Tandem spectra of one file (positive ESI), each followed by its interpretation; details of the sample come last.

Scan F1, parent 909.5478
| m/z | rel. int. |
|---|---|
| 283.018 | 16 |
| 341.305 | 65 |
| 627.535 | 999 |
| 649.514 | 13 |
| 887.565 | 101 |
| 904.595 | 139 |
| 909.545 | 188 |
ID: Lipid PI 38:4 (C47H83O13P, [M+Na]+); chains and positions are not fixed. Another ion of the same compound would help confirm this. Estimated probability 0.90. RT = 5.9 min

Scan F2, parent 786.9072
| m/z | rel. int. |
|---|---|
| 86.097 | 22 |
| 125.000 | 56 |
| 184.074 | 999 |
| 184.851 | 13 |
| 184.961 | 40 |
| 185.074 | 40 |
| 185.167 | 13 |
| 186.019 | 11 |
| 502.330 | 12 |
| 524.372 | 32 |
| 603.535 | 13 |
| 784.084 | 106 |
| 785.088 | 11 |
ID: No confident match or formula. RT = 7.1 min

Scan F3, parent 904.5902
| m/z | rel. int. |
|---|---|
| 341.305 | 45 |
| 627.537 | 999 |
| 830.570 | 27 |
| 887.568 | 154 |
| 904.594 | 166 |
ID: Composition C47H87NO13P+; not identified further. Class: Glycerophospholipids. Estimated probability 0.99. RT = 5.9 min

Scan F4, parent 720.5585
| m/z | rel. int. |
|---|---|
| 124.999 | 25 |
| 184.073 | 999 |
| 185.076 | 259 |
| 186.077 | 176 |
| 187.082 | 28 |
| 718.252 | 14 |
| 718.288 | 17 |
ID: [M+H]+ of PC 31:0, C39H78NO8P (rule-based lipid annotation). RT = 6.3 min

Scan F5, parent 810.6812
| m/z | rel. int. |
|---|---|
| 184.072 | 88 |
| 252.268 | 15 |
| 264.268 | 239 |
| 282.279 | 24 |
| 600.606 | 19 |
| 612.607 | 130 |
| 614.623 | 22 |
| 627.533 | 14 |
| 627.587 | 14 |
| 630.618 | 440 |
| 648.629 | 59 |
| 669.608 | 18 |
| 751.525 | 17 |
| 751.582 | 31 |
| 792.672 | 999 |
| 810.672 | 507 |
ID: The precursor loses H2O (water) to 792.672, C6H12O6 (a hexose) to 630.618. Marker ions: 264.268 d18:1 sphingoid base. Level 3: C48H91NO8 | [M+H]+ | HexCer 18:1;O2/24:1 or isomer. Double-bond positions are not determined. (hexosylceramide). RT = 8.0 min

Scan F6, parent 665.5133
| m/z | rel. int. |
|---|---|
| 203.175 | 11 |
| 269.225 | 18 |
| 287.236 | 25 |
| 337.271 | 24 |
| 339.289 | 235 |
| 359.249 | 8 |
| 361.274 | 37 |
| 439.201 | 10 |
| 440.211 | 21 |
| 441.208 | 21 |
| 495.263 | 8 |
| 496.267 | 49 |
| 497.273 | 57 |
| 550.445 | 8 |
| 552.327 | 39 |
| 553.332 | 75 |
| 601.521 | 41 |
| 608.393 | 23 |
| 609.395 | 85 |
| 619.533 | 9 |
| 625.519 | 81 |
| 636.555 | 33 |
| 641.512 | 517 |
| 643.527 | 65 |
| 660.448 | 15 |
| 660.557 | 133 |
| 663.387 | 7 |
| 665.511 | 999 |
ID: Best ion formula, uncertain: C41H70NaO5+. RT = 7.7 min

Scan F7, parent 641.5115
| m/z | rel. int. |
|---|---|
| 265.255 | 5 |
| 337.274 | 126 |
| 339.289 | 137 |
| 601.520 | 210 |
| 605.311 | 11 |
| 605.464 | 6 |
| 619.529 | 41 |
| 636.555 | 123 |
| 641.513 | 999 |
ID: Likely formula C39H70O5 ([M+Na]+, ion C39H70NaO5+). Class: Glycerolipids. Estimated probability 0.91. RT = 7.7 min

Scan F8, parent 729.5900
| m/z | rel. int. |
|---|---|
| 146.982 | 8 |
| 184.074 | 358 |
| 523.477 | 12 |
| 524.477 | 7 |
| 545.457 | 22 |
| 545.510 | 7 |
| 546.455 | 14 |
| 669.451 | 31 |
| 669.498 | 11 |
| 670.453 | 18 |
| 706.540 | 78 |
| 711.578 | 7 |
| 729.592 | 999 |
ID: Lipid SM 36:2;O2 (C41H81N2O6P, [M+H]+); chains and positions are not fixed. Estimated probability 1.00. RT = 6.1 min

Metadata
Source: Mus musculus
This injection: material: plasma; treatment: maternal Mediterranean diet plus BPA; time: 10 months
Dataset: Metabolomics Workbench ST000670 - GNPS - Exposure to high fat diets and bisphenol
